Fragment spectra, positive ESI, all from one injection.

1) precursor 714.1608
714.1595 (100, C40H28NO12+ (precursor)), 578.1081 (36, C32H20NO10+), 592.1236 (29, C33H22NO10+), 575.1205 (14, C33H21NO9+•), 482.0867 (14, C27H16NO8+), 579.1114 (12), 137.0595 (11, C8H9O2+), 593.1274 (10), 574.1132 (8, C33H20NO9+), 590.1079 (8, C33H20NO10+), 576.1223 (5), 712.1452 (4), 483.0904 (4), 484.1024 (4, C27H18NO8+), 591.1123 (3), 454.0927 (3, C26H16NO7+), 580.1147 (3), 564.1266 (3, C32H22NO9+), 468.0728 (3), 594.1294 (2), 470.0873 (2, C26H16NO8+), 577.1018 (2), 467.0996 (2), 119.0486 (2, C8H7O+), 91.0544 (1, C7H7+)
ID: C40H28NO12+; most likely C40H27NO12 as [M+H]+. No structure assigned. Likely class: Naphthalenes. RT 6.4 min.
Possible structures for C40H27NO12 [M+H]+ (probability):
- 0.29 O=C1C(c2ccc(O)c(O)c2)=c2c(c3c(n2CCc2ccc(O)c(O)c2)=C(c2ccc(O)c(O)c2)C(=O)c2cc(O)c(O)cc2-3)-c2cc(O)c(O)cc21
- 0.08 O=C1C(c2ccc(O)c(O)c2)=c2c(c3c(n2CCc2ccc(O)c(O)c2)=C(c2ccc(O)c(O)c2)C(=O)c2c-3ccc(O)c2O)-c2cc(O)c(O)cc21
- 0.63 none of these

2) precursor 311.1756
144.0805 (100, C10H10N+), 121.0646 (32, C8H9O+), 293.1645 (20, C19H21N2O+ (H2O lost)), 145.0839 (11), 311.1753 (6, C19H23N2O2+ (precursor)), 162.0912 (6, C10H12NO+)
ID: C19H23N2O2+; most likely C19H22N2O2 as [M+H]+. No structure assigned. Likely class: Indoles and derivatives. RT 6.0 min.
Possible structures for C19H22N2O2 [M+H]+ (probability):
- 0.15 COc1ccc(C(O)CNCCc2c[nH]c3ccccc23)cc1 (in silico)
- 0.03 COc1ccc(CC2NCCC3(O)c4ccccc4NC23)cc1 (in silico)
- 0.82 none of these

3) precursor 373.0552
221.9912 (100, C10H9BrN+), 107.0490 (73, C7H7O+), 146.0601 (68, C9H8NO+), 143.0730 (58, C10H9N+•), 355.0438 (46, C18H16BrN2O+ (H2O lost)), 357.0458 (40), 259.0994 (35, C18H13NO+•), 144.0802 (29, C10H10N+), 223.9894 (26), 251.0166 (24, C11H12BrN2+), 249.0011 (23, C11H10BrN2+), 169.0757 (15, C11H9N2+), 246.9865 (15, C11H8BrN2+), 160.0757 (14, C10H10NO+), 207.9757 (13, C9H7BrN+), 121.0647 (13, C8H9O+), 209.9737 (11), 148.0759 (10, C9H10NO+), 178.0865 (10, C10H12NO2+), 356.0479 (10), 170.0836 (8), 136.0759 (8, C8H10NO+), 147.0639 (8), 247.9937 (7), 222.9932 (7), 156.0685 (6), 249.9934 (6), 314.0177 (6, C16H13BrNO+ (C2H5NO lost)), 260.1033 (6), 328.0311 (6, C17H15BrNO+ (CH3NO lost)), 134.0604 (5, C8H8NO+), 358.0473 (5), 373.0548 (5, C18H18BrN2O2+ (precursor)), 359.0577 (5), 338.0179 (4, C18H13BrNO+ (H2O + NH3 lost)), 235.0993 (4)
ID: C18H18BrN2O2+; most likely C18H17BrN2O2 as [M+H]+. No structure assigned. RT 6.0 min.

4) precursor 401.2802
401.2797 (100, C24H37N2O3+ (precursor)), 383.2696 (17, C24H35N2O2+ (H2O lost)), 163.1480 (12, C12H19+), 384.2724 (4), 219.1127 (3, C12H15N2O2+), 137.0592 (2, C8H9O2+), 365.2584 (2, C24H33N2O+ (2 H2O lost)), 164.1512 (2), 84.0809 (1, C5H10N+), 107.0856 (1, C8H11+), 175.1480 (1, C13H19+), 227.1433 (1, C16H19O+), 95.0853 (1, C7H11+), 235.1443 (1, C13H19N2O2+), 121.1010 (1, C9H13+), 127.0868 (1, C6H11N2O+), 209.1284 (1, C11H17N2O2+), 139.1225 (1, C8H15N2+), 98.0602 (1, C5H8NO+), 229.1346 (1), 136.0758 (1, C8H10NO+)
ID: Ion formula probably C24H37N2O3+. RT 6.5 min.

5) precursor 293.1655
144.0810 (100, C10H10N+), 121.0648 (46, C8H9O+), 293.1671 (45, C19H21N2O+ (precursor)), 166.1225 (22, C10H16NO+), 96.0809 (12, C6H10N+), 145.0842 (11), 264.1381 (5, C18H18NO+ (CH3N lost))
ID: Ion formula C19H21N2O+; adduct and structure open. Likely class: Indoles and derivatives. RT 6.0 min.

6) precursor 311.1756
144.0806 (100, C10H10N+), 121.0647 (46, C8H9O+), 293.1651 (17, C19H21N2O+ (H2O lost)), 145.0841 (10), 291.1495 (6), 160.0753 (5, C10H10NO+), 162.0914 (5, C10H12NO+), 130.0652 (4, C9H8N+), 311.1753 (4, C19H23N2O2+ (precursor))
ID: C19H23N2O2+; most likely C19H22N2O2 as [M+H]+. No structure assigned. Likely class: Indoles and derivatives. RT 6.3 min.
Possible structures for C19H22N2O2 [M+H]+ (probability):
- 0.15 COc1ccc(C(O)CNCCc2c[nH]c3ccccc23)cc1 (in silico)
- 0.03 COc1ccc(CC2NCCC3(O)c4ccccc4NC23)cc1 (in silico)
- 0.82 none of these

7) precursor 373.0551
221.9912 (100, C10H9BrN+), 146.0600 (79, C9H8NO+), 107.0490 (79, C7H7O+), 143.0728 (67, C10H9N+•), 355.0443 (50, C18H16BrN2O+ (H2O lost)), 357.0458 (46), 259.0994 (35, C18H13NO+•), 144.0802 (29, C10H10N+), 223.9892 (28), 251.0168 (27, C11H12BrN2+), 249.0012 (24, C11H10BrN2+), 246.9870 (20, C11H8BrN2+), 160.0756 (19, C10H10NO+), 121.0646 (17, C8H9O+), 207.9756 (16, C9H7BrN+), 178.0861 (15, C10H12NO2+), 169.0765 (14), 209.9736 (13), 148.0757 (10, C9H10NO+), 356.0476 (9), 170.0833 (9), 249.9927 (9), 222.9916 (8), 147.0644 (7), 314.0182 (7), 260.1028 (7), 136.0758 (7, C8H10NO+), 247.9929 (7), 373.0550 (6, C18H18BrN2O2+ (precursor)), 338.0170 (6, C18H13BrNO+ (H2O + NH3 lost)), 134.0598 (6, C8H8NO+), 156.0688 (6), 234.0917 (6, C16H12NO+), 247.0995 (6), 220.9831 (5), 316.0156 (5)
ID: C18H18BrN2O2+; most likely C18H17BrN2O2 as [M+H]+. No structure assigned. RT 5.9 min.

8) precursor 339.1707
190.0861 (100, C11H12NO2+), 151.0754 (78, C9H11O2+), 169.0759 (69, C11H9N2+), 144.0806 (31, C10H10N+), 321.1594 (31, C20H21N2O2+ (H2O lost)), 304.1330 (21, C20H18NO2+ (H2O + NH3 lost)), 130.0652 (20, C9H8N+), 222.1122 (15, C12H16NO3+), 170.0819 (14), 191.0895 (13), 175.0631 (11, C10H9NO2+•), 156.0807 (11, C11H10N+), 339.1702 (9, C20H23N2O3+ (precursor)), 280.1332 (9, C18H18NO2+ (C2H5NO lost)), 174.0550 (8, C10H8NO2+), 143.0730 (8), 165.0910 (8, C10H13O2+), 292.1337 (7, C19H18NO2+ (CH5NO lost)), 152.0791 (7), 146.0602 (7, C9H8NO+), 180.1024 (7), 204.1026 (7), 322.1637 (6), 305.1374 (6), 183.0917 (5, C12H11N2+), 332.6729 (5), 289.1082 (5), 273.1154 (5)
ID: C20H23N2O3+; most likely C20H22N2O3 as [M+H]+. No structure assigned. RT 5.9 min.

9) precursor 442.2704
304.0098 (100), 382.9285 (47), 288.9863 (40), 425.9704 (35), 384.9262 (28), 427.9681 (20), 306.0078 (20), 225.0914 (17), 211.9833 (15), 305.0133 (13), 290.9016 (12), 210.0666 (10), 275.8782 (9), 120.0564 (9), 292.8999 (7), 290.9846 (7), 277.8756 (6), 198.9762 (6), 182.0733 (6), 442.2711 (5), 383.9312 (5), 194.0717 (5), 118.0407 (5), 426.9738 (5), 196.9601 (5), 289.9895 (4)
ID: Unknown. RT 6.3 min.

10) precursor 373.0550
221.9914 (100, C10H9BrN+), 143.0731 (60, C10H9N+•), 107.0491 (48, C7H7O+), 146.0602 (34, C9H8NO+), 251.0167 (29, C11H12BrN2+), 355.0449 (27), 223.9896 (26), 357.0538 (21), 259.0999 (19), 121.0645 (16, C8H9O+), 249.0022 (14, C11H10BrN2+), 148.0760 (14, C9H10NO+), 178.0860 (12, C10H12NO2+), 160.0758 (10, C10H10NO+), 246.9874 (9), 136.0757 (8, C8H10NO+), 209.9739 (7), 169.0761 (6, C11H9N2+), 222.9941 (6), 207.9758 (6, C9H7BrN+), 314.0169 (5, C16H13BrNO+ (C2H5NO lost)), 247.9937 (5), 253.0166 (5), 356.0480 (5), 328.0336 (5, C17H15BrNO+ (CH3NO lost)), 373.0551 (4, C18H18BrN2O2+ (precursor)), 144.0771 (4), 170.0841 (4), 147.0635 (4), 359.0583 (4), 233.9907 (4, C11H9BrN+), 260.1035 (4)
ID: C18H18BrN2O2+; most likely C18H17BrN2O2 as [M+H]+. No structure assigned. RT 6.3 min.

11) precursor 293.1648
144.0807 (100, C10H10N+), 121.0646 (43, C8H9O+), 293.1651 (26, C19H21N2O+ (precursor)), 145.0839 (9)
ID: Ion formula C19H21N2O+; adduct and structure open. RT 6.1 min.

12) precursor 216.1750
216.1746 (100, C15H22N+ (precursor)), 146.0959 (24, C10H12N+ (C5H10 lost)), 120.0815 (6), 131.0729 (5, C9H9N+•)
ID: Ion formula C15H22N+; adduct and structure open. RT 6.0 min.

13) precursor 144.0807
144.0807 (100, C10H10N+ (precursor)), 115.0537 (16, C9H7+ (CH3N lost)), 117.0581 (8), 91.0543 (8, C7H7+ (C3H3N lost))
ID: Ion formula C10H10N+; adduct and structure open. RT 6.1 min.

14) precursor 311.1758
144.0806 (100, C10H10N+), 121.0647 (34, C8H9O+), 293.1647 (21, C19H21N2O+ (H2O lost)), 145.0838 (12), 311.1753 (6, C19H23N2O2+ (precursor)), 162.0912 (5, C10H12NO+), 294.1678 (4)
ID: C19H23N2O2+; most likely C19H22N2O2 as [M+H]+. No structure assigned. RT 6.0 min.
Possible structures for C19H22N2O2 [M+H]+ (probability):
- 0.15 COc1ccc(C(O)CNCCc2c[nH]c3ccccc23)cc1 (in silico)
- 0.03 COc1ccc(CC2NCCC3(O)c4ccccc4NC23)cc1 (in silico)
- 0.82 none of these

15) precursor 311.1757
144.0805 (100, C10H10N+), 121.0646 (55, C8H9O+), 293.1644 (19, C19H21N2O+ (H2O lost)), 160.0755 (11, C10H10NO+), 145.0834 (10), 291.1494 (10), 311.1749 (7, C19H23N2O2+ (precursor)), 250.1219 (5, C17H16NO+ (C2H7NO lost)), 143.0725 (5), 162.0911 (5, C10H12NO+), 309.2394 (4), 274.1229 (4), 130.0649 (4, C9H8N+), 192.1014 (4, C11H14NO2+), 135.0800 (4, C9H11O+), 169.0760 (4, C11H9N2+), 294.1676 (4)
ID: C19H23N2O2+; most likely C19H22N2O2 as [M+H]+. No structure assigned. RT 6.3 min.
Possible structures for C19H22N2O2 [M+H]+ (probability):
- 0.15 COc1ccc(C(O)CNCCc2c[nH]c3ccccc23)cc1 (in silico)
- 0.03 COc1ccc(CC2NCCC3(O)c4ccccc4NC23)cc1 (in silico)
- 0.82 none of these

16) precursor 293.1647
144.0806 (100, C10H10N+), 121.0648 (42, C8H9O+), 293.1650 (27, C19H21N2O+ (precursor)), 145.0839 (11), 264.1382 (4, C18H18NO+ (CH3N lost))
ID: Ion formula C19H21N2O+; adduct and structure open. Likely class: Indoles and derivatives. RT 6.1 min.

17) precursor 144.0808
144.0804 (100, C10H10N+ (precursor)), 115.0541 (17, C9H7+ (CH3N lost)), 117.0578 (9, C8H7N+•), 117.0690 (8, C9H9+ (HCN lost)), 91.0541 (7, C7H7+ (C3H3N lost)), 103.0536 (3, C8H7+ (C2H3N lost))
ID: Ion formula C10H10N+; adduct and structure open. RT 6.1 min.

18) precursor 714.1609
714.1605 (100, C40H28NO12+ (precursor)), 578.1083 (36, C32H20NO10+), 592.1238 (29, C33H22NO10+), 575.1206 (15, C33H21NO9+•), 482.0874 (14, C27H16NO8+), 579.1122 (13), 593.1274 (11), 137.0597 (11, C8H9O2+), 574.1142 (8, C33H20NO9+), 590.1091 (8, C33H20NO10+), 576.1230 (5), 483.0912 (4), 712.1463 (4), 454.0932 (3), 591.1128 (3), 484.1014 (3, C27H18NO8+), 580.1142 (3), 564.1282 (2, C32H22NO9+), 468.0727 (2), 594.1322 (2), 470.0868 (2, C26H16NO8+), 577.1078 (2), 119.0493 (2, C8H7O+), 467.0982 (1)
ID: C40H28NO12+; most likely C40H27NO12 as [M+H]+. No structure assigned. RT 6.3 min.
Possible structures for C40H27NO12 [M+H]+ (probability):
- 0.29 O=C1C(c2ccc(O)c(O)c2)=c2c(c3c(n2CCc2ccc(O)c(O)c2)=C(c2ccc(O)c(O)c2)C(=O)c2cc(O)c(O)cc2-3)-c2cc(O)c(O)cc21
- 0.08 O=C1C(c2ccc(O)c(O)c2)=c2c(c3c(n2CCc2ccc(O)c(O)c2)=C(c2ccc(O)c(O)c2)C(=O)c2c-3ccc(O)c2O)-c2cc(O)c(O)cc21
- 0.63 none of these

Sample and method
Species: Dendrilla (sponge)
Setting: Solomon Islands
Extract: dichloromethane-methanol (1:1)
Method: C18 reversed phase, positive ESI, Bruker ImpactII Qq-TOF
Material: frozen sponge tissue
Project: Mass spec data for marine sponges of disparate phylogeny
